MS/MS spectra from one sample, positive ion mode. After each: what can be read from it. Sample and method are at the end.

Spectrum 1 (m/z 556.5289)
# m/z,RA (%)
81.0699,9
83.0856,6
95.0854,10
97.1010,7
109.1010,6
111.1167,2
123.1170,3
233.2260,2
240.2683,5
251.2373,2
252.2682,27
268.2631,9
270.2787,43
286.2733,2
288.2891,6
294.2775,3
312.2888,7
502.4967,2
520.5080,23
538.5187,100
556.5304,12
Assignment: Likely formula C34H69NO4 ([M+H]+, ion C34H70NO4+). (p = 0.98). Eluted at 481 s.
Annotated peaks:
- 556.5304 = precursor
- 538.5187 = C34H68NO3+ loss of H2O
- 520.5080 = C34H66NO2+ loss of 2 H2O
- 312.2888 = C19H38NO2+
- 288.2891 = C17H38NO2+
- 270.2787 = C17H36NO+
- 268.2631 = C17H34NO+
- 252.2682 = C17H34N+
- 240.2683 = C16H34N+
- 109.1010 = C8H13+
- 97.1010 = C7H13+
- 95.0854 = C7H11+
- 83.0856 = C6H11+
- 81.0699 = C6H9+

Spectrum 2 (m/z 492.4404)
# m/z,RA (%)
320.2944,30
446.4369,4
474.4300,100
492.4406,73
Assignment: Ion formula C31H58NO3+; adduct and structure open. (p = 0.97). Eluted at 488 s.
Annotated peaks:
- 492.4406 = precursor
- 474.4300 = C31H56NO2+ loss of H2O
- 320.2944 = C21H38NO+

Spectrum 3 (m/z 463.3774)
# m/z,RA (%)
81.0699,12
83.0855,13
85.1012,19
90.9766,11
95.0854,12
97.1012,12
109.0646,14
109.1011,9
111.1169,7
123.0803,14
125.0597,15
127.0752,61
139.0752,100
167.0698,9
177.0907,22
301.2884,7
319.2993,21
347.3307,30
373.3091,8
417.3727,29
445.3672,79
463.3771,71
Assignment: Ion formula C29H51O4+; adduct and structure open. (p = 0.99). Eluted at 444 s.
Annotated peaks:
- 463.3771 = precursor
- 445.3672 = C29H49O3+ loss of H2O
- 417.3727 = C28H49O2+ loss of CH2O2
- 373.3091 = C25H41O2+ loss of C4H10O2
- 347.3307 = C24H43O+
- 319.2993 = C22H39O+
- 301.2884 = C22H37+
- 177.0907 = C11H13O2+
- 167.0698 = C9H11O3+
- 139.0752 = C8H11O2+
- 127.0752 = C7H11O2+
- 125.0597 = C7H9O2+
- 123.0803 = C8H11O+
- 111.1169 = C8H15+
- 109.1011 = C8H13+
- 109.0646 = C7H9O+
- 97.1012 = C7H13+
- 95.0854 = C7H11+
- 85.1012 = C6H13+
- 83.0855 = C6H11+
- 81.0699 = C6H9+

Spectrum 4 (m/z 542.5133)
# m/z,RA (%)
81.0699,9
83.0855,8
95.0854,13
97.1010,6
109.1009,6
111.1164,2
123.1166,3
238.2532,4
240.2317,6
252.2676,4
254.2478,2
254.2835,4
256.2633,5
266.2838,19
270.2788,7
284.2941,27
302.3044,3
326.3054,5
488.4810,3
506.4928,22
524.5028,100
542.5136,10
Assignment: Likely formula C33H67NO4 ([M+H]+, ion C33H68NO4+). (p = 0.98). Eluted at 472 s.
Annotated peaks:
- 542.5136 = precursor
- 524.5028 = C33H66NO3+ loss of H2O
- 506.4928 = C33H64NO2+ loss of 2 H2O
- 326.3054 = C20H40NO2+
- 284.2941 = C18H38NO+
- 270.2788 = C17H36NO+
- 266.2838 = C18H36N+
- 256.2633 = C16H34NO+
- 252.2676 = C17H34N+
- 240.2317 = C15H30NO+
- 109.1009 = C8H13+
- 97.1010 = C7H13+
- 95.0854 = C7H11+
- 83.0855 = C6H11+
- 81.0699 = C6H9+

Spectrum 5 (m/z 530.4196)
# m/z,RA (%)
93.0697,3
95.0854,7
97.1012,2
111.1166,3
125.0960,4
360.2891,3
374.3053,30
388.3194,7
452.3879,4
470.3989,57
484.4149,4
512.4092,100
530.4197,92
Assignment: Likely formula C33H55NO4 ([M+H]+, ion C33H56NO4+). (p = 0.81). Eluted at 469 s.
Annotated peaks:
- 530.4197 = precursor
- 512.4092 = C33H54NO3+ loss of H2O
- 484.4149 = C32H54NO2+ loss of CH2O2
- 470.3989 = C31H52NO2+ loss of C2H4O2
- 388.3194 = C25H42NO2+
- 374.3053 = C24H40NO2+
- 95.0854 = C7H11+

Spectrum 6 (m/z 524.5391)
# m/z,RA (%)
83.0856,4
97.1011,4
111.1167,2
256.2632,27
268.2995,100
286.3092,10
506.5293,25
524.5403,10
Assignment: Likely formula C34H69NO2 ([M+H]+, ion C34H70NO2+). (p = 0.99). Eluted at 562 s.
Possible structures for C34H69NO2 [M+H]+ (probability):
- N-[(2S,3R)-3-hydroxyoctadecan-2-yl]hexadecanamide, CCCCCCCCCCCCCCCC(=O)NC(C)C(O)CCCCCCCCCCCCCCC (0.30)
- none of these (0.70)
Annotated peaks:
- 524.5403 = precursor
- 506.5293 = C34H68NO+ loss of H2O
- 286.3092 = C18H40NO+
- 268.2995 = C18H38N+
- 256.2632 = C16H34NO+

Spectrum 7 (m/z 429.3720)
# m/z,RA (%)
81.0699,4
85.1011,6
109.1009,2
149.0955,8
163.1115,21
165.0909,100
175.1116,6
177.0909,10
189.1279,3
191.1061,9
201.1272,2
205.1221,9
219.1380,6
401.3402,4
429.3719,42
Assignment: Ion formula C29H49O2+; adduct and structure open. (p = 0.99). Eluted at 468 s.
Annotated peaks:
- 429.3719 = precursor
- 219.1380 = C14H19O2+
- 205.1221 = C13H17O2+
- 191.1061 = C12H15O2+
- 177.0909 = C11H13O2+
- 175.1116 = C12H15O+
- 165.0909 = C10H13O2+
- 163.1115 = C11H15O+
- 149.0955 = C10H13O+
- 85.1011 = C6H13+

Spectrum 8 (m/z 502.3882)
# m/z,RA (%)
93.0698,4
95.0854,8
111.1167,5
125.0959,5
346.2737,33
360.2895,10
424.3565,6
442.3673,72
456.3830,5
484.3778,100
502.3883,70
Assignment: Ion formula C31H52NO4+; adduct and structure open. (p = 0.99). Eluted at 453 s.
Annotated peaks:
- 502.3883 = precursor
- 484.3778 = C31H50NO3+ loss of H2O
- 456.3830 = C30H50NO2+ loss of CH2O2
- 442.3673 = C29H48NO2+ loss of C2H4O2
- 424.3565 = C29H46NO+ loss of C2H6O3
- 360.2895 = C23H38NO2+
- 346.2737 = C22H36NO2+
- 125.0959 = C8H13O+
- 111.1167 = C8H15+
- 95.0854 = C7H11+
- 93.0698 = C7H9+

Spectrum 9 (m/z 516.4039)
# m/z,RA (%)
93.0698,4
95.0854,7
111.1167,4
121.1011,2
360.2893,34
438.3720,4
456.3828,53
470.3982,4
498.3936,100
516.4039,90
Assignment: Likely formula C32H53NO4 ([M+H]+, ion C32H54NO4+). (p = 0.78). Eluted at 459 s.
Annotated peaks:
- 516.4039 = precursor
- 498.3936 = C32H52NO3+ loss of H2O
- 470.3982 = C31H52NO2+ loss of CH2O2
- 456.3828 = C30H50NO2+ loss of C2H4O2
- 438.3720 = C30H48NO+ loss of C2H6O3
- 360.2893 = C23H38NO2+
- 95.0854 = C7H11+

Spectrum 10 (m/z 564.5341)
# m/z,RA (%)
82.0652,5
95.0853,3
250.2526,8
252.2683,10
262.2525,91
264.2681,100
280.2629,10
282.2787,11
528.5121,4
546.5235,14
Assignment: Fragments are those of a ceramide. Mass fits Cer 36:2;O2, C36H69NO3, as [M+H]+. Eluted at 511 s.
Annotated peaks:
- 546.5235 = C36H68NO2+ loss of H2O
- 528.5121 = C36H66NO+ loss of 2 H2O
- 282.2787 = C18H36NO+
- 280.2629 = C18H34NO+
- 264.2681 = C18H34N+
- 262.2525 = C18H32N+
- 252.2683 = C17H34N+
- 250.2526 = C17H32N+
- 82.0652 = C5H8N+

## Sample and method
Sample origin: Homo sapiens
MS platform: Q Exactive
Clinical group: no disease reported
Extract: methanol-water (1:1)
Method: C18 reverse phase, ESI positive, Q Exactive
Material: tooth powder
Study: phase2 1000 teeth
